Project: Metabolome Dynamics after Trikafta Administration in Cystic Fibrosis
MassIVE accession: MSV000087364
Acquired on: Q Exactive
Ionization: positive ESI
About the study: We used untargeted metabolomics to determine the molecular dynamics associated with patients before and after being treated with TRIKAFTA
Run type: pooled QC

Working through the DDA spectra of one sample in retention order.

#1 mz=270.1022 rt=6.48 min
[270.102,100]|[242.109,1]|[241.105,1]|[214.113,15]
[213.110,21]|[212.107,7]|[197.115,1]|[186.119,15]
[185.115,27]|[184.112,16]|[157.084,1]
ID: Unknown.

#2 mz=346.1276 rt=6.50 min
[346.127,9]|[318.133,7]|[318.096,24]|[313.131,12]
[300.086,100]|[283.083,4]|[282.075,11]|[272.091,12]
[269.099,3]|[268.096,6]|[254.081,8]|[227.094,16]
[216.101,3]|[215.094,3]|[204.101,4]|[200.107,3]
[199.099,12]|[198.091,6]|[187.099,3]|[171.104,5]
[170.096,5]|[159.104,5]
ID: Best ion formula, uncertain: C18H20NO6+.
Peak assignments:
- 170.096 C12H12N+
- 198.091 C13H12NO+
- 199.099 C13H13NO+•
- 227.094 C14H13NO2+•
- 254.081 C15H12NO3+ (C3H8O3 lost)
- 268.096 C16H14NO3+ (C2H6O3 lost)
- 272.091 C15H14NO4+ (C3H6O2 lost)
- 282.075 C16H12NO4+ (C2H8O2 lost)
- 300.086 C16H14NO5+ (C2H6O lost)
- 318.096 C16H16NO6+ (C2H4 lost)
- 318.133 C17H20NO5+ (CO lost)
- 346.127 precursor

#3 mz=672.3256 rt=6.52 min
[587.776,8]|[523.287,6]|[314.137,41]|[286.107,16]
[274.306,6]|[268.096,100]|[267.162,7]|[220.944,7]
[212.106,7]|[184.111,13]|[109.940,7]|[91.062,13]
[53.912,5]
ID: No confident match or formula.

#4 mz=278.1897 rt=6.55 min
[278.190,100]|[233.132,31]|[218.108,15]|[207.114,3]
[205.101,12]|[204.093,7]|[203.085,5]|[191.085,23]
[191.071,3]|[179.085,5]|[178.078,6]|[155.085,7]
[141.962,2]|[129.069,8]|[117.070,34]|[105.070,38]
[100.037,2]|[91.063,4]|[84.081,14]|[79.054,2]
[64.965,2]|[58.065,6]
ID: The ion is C20H24N+.
Peak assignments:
- 58.065 C3H8N+
- 79.054 C6H7+
- 84.081 C5H10N+
- 105.070 C8H9+
- 117.070 C9H9+
- 129.069 C10H9+
- 155.085 C12H11+
- 178.078 C14H10+•
- 179.085 C14H11+ (C6H13N lost)
- 191.085 C15H11+ (C5H13N lost)
- 204.093 C16H12+•
- 205.101 C16H13+ (C4H11N lost)
- 218.108 C17H14+•
- 233.132 C18H17+ (C2H7N lost)
- 278.190 precursor

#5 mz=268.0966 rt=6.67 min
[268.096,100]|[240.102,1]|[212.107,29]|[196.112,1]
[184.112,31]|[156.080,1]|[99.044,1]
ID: The ion is C16H14NO3+. May be an in-source fragment.
Peak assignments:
- 184.112 C13H14N+ (C3O3 lost)
- 212.107 C14H14NO+ (C2O2 lost)
- 240.102 C15H14NO2+ (CO lost)
- 268.096 precursor

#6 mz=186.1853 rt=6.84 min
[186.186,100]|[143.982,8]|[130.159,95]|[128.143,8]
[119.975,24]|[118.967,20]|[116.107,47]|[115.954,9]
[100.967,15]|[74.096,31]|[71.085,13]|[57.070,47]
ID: Likely formula C11H23NO ([M+H]+, ion C11H24NO+).
Candidates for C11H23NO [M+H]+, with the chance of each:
- CCC(C)CNC(=O)C(C)C(C)C (in silico), p=0.11
- 3-methyl-N-(2-methylbutyl)pentanamide, CCC(C)CNC(=O)CC(C)CC, p=0.10
- N-[(2S)-2-methylbutyl]hexanamide, CCCCCC(=O)NCC(C)CC, p=0.08
- N-pentylhexanamide, CCCCCNC(=O)CCCCC, p=0.06
- other, p=0.65
Peak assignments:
- 57.070 C4H9+
- 71.085 C5H11+
- 74.096 C4H12N+
- 116.107 C6H14NO+ (C5H10 lost)
- 128.143 C8H18N+ (C3H6O lost)
- 130.159 C8H20N+ (C3H4O lost)
- 186.186 precursor

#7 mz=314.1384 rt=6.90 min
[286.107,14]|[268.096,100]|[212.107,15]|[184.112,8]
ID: [M+H]+ of C18H19NO4: Coumarin 314, CCOC(=O)c1cc2cc3c4c(c2oc1=O)CCCN4CCC3.
Candidates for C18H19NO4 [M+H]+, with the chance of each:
- Coumarin 314, CCOC(=O)c1cc2cc3c4c(c2oc1=O)CCCN4CCC3, p=0.90
- other, p=0.10
Peak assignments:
- 184.112 C13H14N+
- 212.107 C14H14NO+
- 268.096 C16H14NO3+ (C2H6O lost)
- 286.107 C16H16NO4+ (C2H4 lost)

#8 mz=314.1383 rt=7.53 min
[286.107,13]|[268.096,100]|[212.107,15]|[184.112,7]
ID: [M+H]+ of C18H19NO4: Coumarin 314, CCOC(=O)c1cc2cc3c4c(c2oc1=O)CCCN4CCC3.
Candidates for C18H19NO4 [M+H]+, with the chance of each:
- Coumarin 314, CCOC(=O)c1cc2cc3c4c(c2oc1=O)CCCN4CCC3, p=0.90
- other, p=0.10
Peak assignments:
- 184.112 C13H14N+
- 212.107 C14H14NO+
- 268.096 C16H14NO3+ (C2H6O lost)
- 286.107 C16H16NO4+ (C2H4 lost)

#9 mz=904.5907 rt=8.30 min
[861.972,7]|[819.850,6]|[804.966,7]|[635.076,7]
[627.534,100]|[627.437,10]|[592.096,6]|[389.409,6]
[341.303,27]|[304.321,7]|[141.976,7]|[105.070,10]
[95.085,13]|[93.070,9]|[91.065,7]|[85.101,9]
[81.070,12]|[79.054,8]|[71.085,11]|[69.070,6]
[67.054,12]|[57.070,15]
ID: PI 38:4, C47H83O13P, [M+NH4]+; phosphatidylinositol by its class-specific fragments.
Peak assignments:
- 57.070 C4H9+
- 67.054 C5H7+
- 69.070 C5H9+
- 71.085 C5H11+
- 79.054 C6H7+
- 81.070 C6H9+
- 85.101 C6H13+
- 93.070 C7H9+
- 95.085 C7H11+
- 105.070 C8H9+
- 141.976 C4NO5+
- 627.437 C35H64O7P+
- 627.534 C41H71O4+

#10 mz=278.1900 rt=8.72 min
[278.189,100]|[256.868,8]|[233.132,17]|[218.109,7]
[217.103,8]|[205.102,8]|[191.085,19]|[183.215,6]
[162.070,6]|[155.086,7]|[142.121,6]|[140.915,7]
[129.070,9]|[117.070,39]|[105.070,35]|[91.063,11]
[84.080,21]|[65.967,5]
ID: The ion is C20H24N+.
Peak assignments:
- 84.080 C5H10N+
- 105.070 C8H9+
- 117.070 C9H9+
- 129.070 C10H9+
- 155.086 C12H11+
- 191.085 C15H11+ (C5H13N lost)
- 218.109 C17H14+•
- 233.132 C18H17+ (C2H7N lost)
- 278.189 precursor

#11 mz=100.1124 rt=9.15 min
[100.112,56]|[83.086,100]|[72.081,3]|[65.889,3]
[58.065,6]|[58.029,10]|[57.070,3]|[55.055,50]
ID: The ion is C6H14N+. May be an in-source fragment.
Peak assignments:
- 55.055 C4H7+ (C2H7N lost)
- 58.065 C3H8N+ (C3H6 lost)
- 83.086 C6H11+ (NH3 lost)
- 100.112 precursor

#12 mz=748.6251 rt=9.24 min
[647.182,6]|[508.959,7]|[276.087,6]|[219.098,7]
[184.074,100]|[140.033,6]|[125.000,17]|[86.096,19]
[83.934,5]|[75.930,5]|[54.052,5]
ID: [M+H]+ of PC O-34:0, C42H86NO7P.
Peak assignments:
- 86.096 C5H12N+
- 125.000 C2H6O4P+
- 140.033 C6H6NO3+
- 184.074 C5H15NO4P+

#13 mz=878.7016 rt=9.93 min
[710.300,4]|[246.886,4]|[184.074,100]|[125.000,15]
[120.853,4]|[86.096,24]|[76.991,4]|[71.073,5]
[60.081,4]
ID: Level 3: PC O-44:5 | C52H96NO7P | [M+H]+.
Peak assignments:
- 60.081 C3H10N+
- 86.096 C5H12N+
- 125.000 C2H6O4P+
- 184.074 C5H15NO4P+
